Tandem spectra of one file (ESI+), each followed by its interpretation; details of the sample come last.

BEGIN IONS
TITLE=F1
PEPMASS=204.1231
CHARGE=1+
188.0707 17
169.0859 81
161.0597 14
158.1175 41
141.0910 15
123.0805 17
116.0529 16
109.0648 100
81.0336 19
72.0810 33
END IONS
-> The ion is C9H18NO4+. Retention 2.1 min.
Annotated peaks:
- 81.0336 = C5H5O+ loss of C4H13NO3
- 109.0648 = C7H9O+ loss of C2H9NO3
- 123.0805 = C8H11O+ loss of CH7NO3
- 141.0910 = C8H13O2+ loss of CH5NO2
- 158.1175 = C8H16NO2+ loss of CH2O2
- 169.0859 = C9H13O3+ loss of H2O + NH3

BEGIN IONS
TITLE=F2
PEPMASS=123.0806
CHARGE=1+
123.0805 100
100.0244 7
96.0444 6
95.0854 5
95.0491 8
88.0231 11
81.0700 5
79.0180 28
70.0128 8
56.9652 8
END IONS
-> Ion C8H11O+, likely [M+H]+ of C8H10O; structure open. Retention 2.3 min.
Annotated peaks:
- 79.0180 = C5H3O+ loss of C3H8
- 81.0700 = C6H9+ loss of C2H2O
- 95.0491 = C6H7O+ loss of C2H4
- 95.0854 = C7H11+ loss of CO
- 123.0805 = C8H11O+ (precursor)

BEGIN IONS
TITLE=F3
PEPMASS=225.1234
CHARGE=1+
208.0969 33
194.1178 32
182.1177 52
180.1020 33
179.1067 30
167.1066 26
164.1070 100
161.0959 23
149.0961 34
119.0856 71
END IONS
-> Ion C11H17N2O3+, likely [M+H]+ of C11H16N2O3; structure open. Retention 2.7 min.
Annotated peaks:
- 119.0856 = C9H11+ loss of C2H6N2O3
- 149.0961 = C10H13O+ loss of CH4N2O2
- 164.1070 = C10H14NO+ loss of CH3NO2
- 167.1066 = C10H15O2+ loss of CH2N2O
- 180.1020 = C10H14NO2+ loss of CH3NO
- 182.1177 = C10H16NO2+ loss of HNCO
- 208.0969 = C11H14NO3+ loss of NH3

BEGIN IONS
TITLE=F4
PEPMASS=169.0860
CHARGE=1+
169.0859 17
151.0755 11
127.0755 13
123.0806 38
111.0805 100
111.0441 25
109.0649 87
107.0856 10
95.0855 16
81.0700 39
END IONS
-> The ion is C9H13O3+. Retention 2.4 min.
Annotated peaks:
- 81.0700 = C6H9+ loss of C3H4O3
- 95.0855 = C7H11+ loss of C2H2O3
- 107.0856 = C8H11+ loss of CH2O3
- 109.0649 = C7H9O+ loss of C2H4O2
- 111.0441 = C6H7O2+ loss of C3H6O
- 111.0805 = C7H11O+ loss of C2H2O2
- 123.0806 = C8H11O+ loss of CH2O2
- 127.0755 = C7H11O2+ loss of C2H2O
- 151.0755 = C9H11O2+ loss of H2O
- 169.0859 = C9H13O3+ (precursor)

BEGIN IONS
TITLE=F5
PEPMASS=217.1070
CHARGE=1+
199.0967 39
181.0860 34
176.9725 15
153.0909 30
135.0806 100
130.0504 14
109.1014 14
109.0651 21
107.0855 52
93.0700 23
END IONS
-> The ion is C10H17O5+. Retention 1.7 min.
Annotated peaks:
- 93.0700 = C7H9+ loss of C3H8O5
- 107.0855 = C8H11+ loss of C2H6O5
- 109.0651 = C7H9O+ loss of C3H8O4
- 109.1014 = C8H13+ loss of C2H4O5
- 135.0806 = C9H11O+ loss of CH6O4
- 153.0909 = C9H13O2+ loss of CH2O2 + H2O
- 181.0860 = C10H13O3+ loss of 2 H2O
- 199.0967 = C10H15O4+ loss of H2O

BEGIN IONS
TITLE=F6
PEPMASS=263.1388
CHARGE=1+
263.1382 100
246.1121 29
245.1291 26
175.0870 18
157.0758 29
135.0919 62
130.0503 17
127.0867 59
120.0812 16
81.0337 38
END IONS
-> The ion is C14H19N2O3+. Retention 2.1 min.
Annotated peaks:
- 81.0337 = C5H5O+ loss of C9H14N2O2
- 120.0812 = C8H10N+ loss of C6H9NO3
- 127.0867 = C6H11N2O+ loss of C8H8O2
- 130.0503 = C5H8NO3+ loss of C9H11N
- 135.0919 = C8H11N2+ loss of C6H8O3
- 157.0758 = C10H9N2+ loss of C4H10O3
- 175.0870 = C10H11N2O+ loss of C4H8O2
- 245.1291 = C14H17N2O2+ loss of H2O
- 246.1121 = C14H16NO3+ loss of NH3
- 263.1382 = C14H19N2O3+ (precursor)

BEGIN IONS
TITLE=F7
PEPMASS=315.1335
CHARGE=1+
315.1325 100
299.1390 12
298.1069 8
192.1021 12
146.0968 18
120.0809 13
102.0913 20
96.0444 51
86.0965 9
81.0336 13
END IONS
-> Ion C17H19N2O4+, likely [M+H]+ of C17H18N2O4; structure open. Retention 2.3 min.
Ranked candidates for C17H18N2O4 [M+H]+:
- 0.21 CC(Oc1cccnc1)C(=O)NC(Cc1ccccc1)C(=O)O (in silico)
- 0.79 something else
Annotated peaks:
- 81.0336 = C5H5O+
- 86.0965 = C5H12N+
- 96.0444 = C5H6NO+
- 102.0913 = C5H12NO+
- 120.0809 = C8H10N+ loss of C9H9NO4
- 146.0968 = C10H12N+ loss of C7H7NO4
- 192.1021 = C11H14NO2+ loss of C6H5NO2
- 298.1069 = C17H16NO4+ loss of NH3
- 315.1325 = C17H19N2O4+ (precursor)

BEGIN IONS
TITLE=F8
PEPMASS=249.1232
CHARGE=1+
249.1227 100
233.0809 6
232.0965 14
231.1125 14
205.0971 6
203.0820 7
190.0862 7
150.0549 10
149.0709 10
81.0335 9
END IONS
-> The ion is C13H17N2O3+. Retention 2.1 min.
Annotated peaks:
- 81.0335 = C5H5O+ loss of C8H12N2O2
- 149.0709 = C8H9N2O+ loss of C5H8O2
- 150.0549 = C8H8NO2+ loss of C5H9NO
- 190.0862 = C11H12NO2+ loss of C2H5NO
- 203.0820 = C11H11N2O2+ loss of C2H6O
- 205.0971 = C11H13N2O2+ loss of C2H4O
- 231.1125 = C13H15N2O2+ loss of H2O
- 232.0965 = C13H14NO3+ loss of NH3
- 249.1227 = C13H17N2O3+ (precursor)

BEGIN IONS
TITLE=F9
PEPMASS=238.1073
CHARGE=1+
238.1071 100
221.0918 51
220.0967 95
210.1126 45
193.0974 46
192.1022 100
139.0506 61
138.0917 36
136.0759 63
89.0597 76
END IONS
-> The ion is C12H16NO4+. Retention 2.1 min.
Annotated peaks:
- 89.0597 = C4H9O2+ loss of C8H7NO2
- 136.0759 = C8H10NO+ loss of C4H6O3
- 138.0917 = C8H12NO+ loss of C4H4O3
- 192.1022 = C11H14NO2+ loss of CH2O2
- 210.1126 = C11H16NO3+ loss of CO
- 220.0967 = C12H14NO3+ loss of H2O
- 238.1071 = C12H16NO4+ (precursor)

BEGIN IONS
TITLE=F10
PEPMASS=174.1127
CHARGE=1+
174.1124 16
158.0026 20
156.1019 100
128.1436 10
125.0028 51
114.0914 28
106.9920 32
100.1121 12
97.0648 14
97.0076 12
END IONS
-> The ion is C8H16NO3+. Retention 1.5 min.
Annotated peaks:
- 97.0648 = C6H9O+ loss of C2H7NO2
- 100.1121 = C6H14N+ loss of C2H2O3
- 114.0914 = C6H12NO+ loss of C2H4O2
- 156.1019 = C8H14NO2+ loss of H2O
- 174.1124 = C8H16NO3+ (precursor)

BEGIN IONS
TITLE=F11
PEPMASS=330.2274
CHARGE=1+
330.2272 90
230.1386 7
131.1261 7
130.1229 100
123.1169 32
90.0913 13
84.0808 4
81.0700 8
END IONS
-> Ion C17H32NO5+, likely [M+H]+ of C17H31NO5; structure open. Retention 2.4 min.
Annotated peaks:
- 81.0700 = C6H9+
- 84.0808 = C5H10N+
- 90.0913 = C4H12NO+
- 123.1169 = C9H15+
- 130.1229 = C7H16NO+
- 230.1386 = C11H20NO4+ loss of C6H12O
- 330.2272 = C17H32NO5+ (precursor)

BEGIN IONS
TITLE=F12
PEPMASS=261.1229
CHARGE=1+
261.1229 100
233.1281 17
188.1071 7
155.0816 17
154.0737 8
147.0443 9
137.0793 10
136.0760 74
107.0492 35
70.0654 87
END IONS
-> Neutral formula C14H16N2O3 ([M+H]+); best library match cyclo(tyrosyl-prolyl), SMILES O=C1C(Cc2ccc(O)cc2)N=C(O)C2CCCN12. No standard was run, so an isomer is possible. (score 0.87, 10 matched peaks). Retention 1.6 min.
Annotated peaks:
- 70.0654 = C4H8N+ pyrrolinium (proline/pyrrolidine immonium)
- 107.0492 = C7H7O+ hydroxybenzyl
- 136.0760 = C8H10NO+ tyrosine immonium
- 147.0443 = C9H7O2+ loss of C5H10N2O
- 155.0816 = C7H11N2O2+ (*C1N=C(O)C2CCCN2C1=O)
- 188.1071 = C12H14NO+ loss of C2H3NO2
- 233.1281 = C13H17N2O2+ loss of CO
- 261.1229 = C14H17N2O3+ (precursor)

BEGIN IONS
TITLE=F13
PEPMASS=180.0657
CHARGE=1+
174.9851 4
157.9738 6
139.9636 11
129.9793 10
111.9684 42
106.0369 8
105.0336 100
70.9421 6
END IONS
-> The ion is C9H10NO3+. Class: Benzene and substituted derivatives. Retention 1.7 min.
Annotated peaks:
- 105.0336 = C7H5O+ loss of C2H5NO2

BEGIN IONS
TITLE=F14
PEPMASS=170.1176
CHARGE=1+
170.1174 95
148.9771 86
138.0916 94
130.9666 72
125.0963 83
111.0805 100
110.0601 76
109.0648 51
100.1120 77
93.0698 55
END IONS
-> The ion is C9H16NO2+. Retention 2.2 min.
Annotated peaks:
- 93.0698 = C7H9+ loss of C2H7NO2
- 100.1120 = C6H14N+ loss of C3H2O2
- 109.0648 = C7H9O+ loss of C2H7NO
- 110.0601 = C6H8NO+ loss of C3H8O
- 111.0805 = C7H11O+ loss of C2H5NO
- 125.0963 = C8H13O+ loss of CH3NO
- 138.0916 = C8H12NO+ loss of CH4O
- 170.1174 = C9H16NO2+ (precursor)

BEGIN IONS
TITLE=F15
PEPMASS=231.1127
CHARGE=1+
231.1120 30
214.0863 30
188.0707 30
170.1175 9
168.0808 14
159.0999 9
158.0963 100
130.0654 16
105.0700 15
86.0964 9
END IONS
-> Formula C13H14N2O2, ion [M+H]+. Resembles Tetrahydroharman-3-carboxylic acid (CC1NC(C(=O)O)Cc2c1[nH]c1ccccc21) but not peak for peak; possibly an isomer. Retention 2.3 min.
Annotated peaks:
- 130.0654 = C9H8N+ loss of C4H7NO2
- 158.0963 = C11H12N+ loss of C2H3NO2
- 168.0808 = C12H10N+ loss of CH5NO2
- 188.0707 = C11H10NO2+ loss of C2H5N
- 214.0863 = C13H12NO2+ loss of NH3
- 231.1120 = C13H15N2O2+ (precursor)

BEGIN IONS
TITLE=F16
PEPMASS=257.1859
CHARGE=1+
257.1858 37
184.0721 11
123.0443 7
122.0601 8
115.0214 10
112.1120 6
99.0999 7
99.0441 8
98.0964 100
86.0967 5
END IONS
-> Ion C13H25N2O3+, likely [M+H]+ of C13H24N2O3; structure open. Class: Carboxylic acids and derivatives. Retention 1.6 min.
Annotated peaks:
- 86.0967 = C5H12N+ loss of C8H13NO3
- 98.0964 = C6H12N+ loss of C7H13NO3
- 99.0441 = C5H7O2+ loss of C8H18N2O
- 112.1120 = C7H14N+ loss of C6H11NO3
- 122.0601 = C7H8NO+ loss of C6H17NO2
- 123.0443 = C7H7O2+ loss of C6H18N2O
- 257.1858 = C13H25N2O3+ (precursor)

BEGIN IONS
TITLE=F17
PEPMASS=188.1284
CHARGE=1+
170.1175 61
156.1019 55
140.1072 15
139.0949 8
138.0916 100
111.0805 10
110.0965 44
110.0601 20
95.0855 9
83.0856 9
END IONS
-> Ion C9H18NO3+, likely [M+H]+ of C9H17NO3; structure open. Retention 2.2 min.
Annotated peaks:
- 83.0856 = C6H11+ loss of C3H7NO3
- 95.0855 = C7H11+ loss of C2H7NO3
- 110.0601 = C6H8NO+ loss of C3H10O2
- 110.0965 = C7H12N+ loss of C2H6O3
- 111.0805 = C7H11O+ loss of C2H7NO2
- 138.0916 = C8H12NO+ loss of CH6O2
- 140.1072 = C8H14NO+ loss of CH4O2
- 156.1019 = C8H14NO2+ loss of CH4O
- 170.1175 = C9H16NO2+ loss of H2O

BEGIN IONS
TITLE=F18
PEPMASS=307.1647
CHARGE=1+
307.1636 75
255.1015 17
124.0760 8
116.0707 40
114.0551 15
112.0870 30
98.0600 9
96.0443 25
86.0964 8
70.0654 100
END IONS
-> The ion is C16H23N2O4+. Retention 2.2 min.
Annotated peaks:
- 70.0654 = C4H8N+
- 86.0964 = C5H12N+
- 96.0443 = C5H6NO+
- 98.0600 = C5H8NO+
- 114.0551 = C5H8NO2+ loss of C11H15NO2
- 116.0707 = C5H10NO2+ loss of C11H13NO2
- 124.0760 = C7H10NO+ loss of C9H13NO3
- 307.1636 = C16H23N2O4+ (precursor)

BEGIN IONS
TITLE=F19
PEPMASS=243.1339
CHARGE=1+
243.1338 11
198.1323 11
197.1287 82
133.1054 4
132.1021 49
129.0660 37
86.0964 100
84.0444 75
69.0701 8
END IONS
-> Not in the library, but it fragments like Pyroglutamylvaline (CC(C)C(NC(=O)C1CCC(=O)N1)C(=O)O) offset by +14.0157 = +CH2. Ion C11H19N2O4+, neutral C11H18N2O4. Probably one more CH2 (methylated form or homolog); the site is not known. The formula is firmer than the structure. Retention 2.2 min.
Annotated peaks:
- 69.0701 = C5H9+ loss of C6H10N2O4
- 84.0444 = C4H6NO+ loss of C7H13NO3
- 86.0964 = C5H12N+ loss of C6H7NO4
- 129.0660 = C5H9N2O2+ loss of C6H10O2
- 132.1021 = C6H14NO2+ loss of C5H5NO2
- 197.1287 = C10H17N2O2+ loss of CH2O2
- 243.1338 = C11H19N2O4+ (precursor)

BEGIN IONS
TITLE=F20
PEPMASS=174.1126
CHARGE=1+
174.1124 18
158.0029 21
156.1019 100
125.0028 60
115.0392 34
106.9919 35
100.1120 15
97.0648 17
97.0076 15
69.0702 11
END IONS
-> The ion is C8H16NO3+. Retention 1.7 min.
Annotated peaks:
- 69.0702 = C5H9+ loss of C3H7NO3
- 97.0648 = C6H9O+ loss of C2H7NO2
- 100.1120 = C6H14N+ loss of C2H2O3
- 115.0392 = C5H7O3+ loss of C3H9N
- 156.1019 = C8H14NO2+ loss of H2O
- 174.1124 = C8H16NO3+ (precursor)

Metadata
Species: Homo sapiens
Mass spectrometer: Q Exactive
Preparation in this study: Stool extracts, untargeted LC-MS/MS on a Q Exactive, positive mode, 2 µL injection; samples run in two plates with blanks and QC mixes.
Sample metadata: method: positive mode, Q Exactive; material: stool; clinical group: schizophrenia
Title: Schizophrenia and aging study
Keywords: Metabolomics, Stool, LC/MS
Accession: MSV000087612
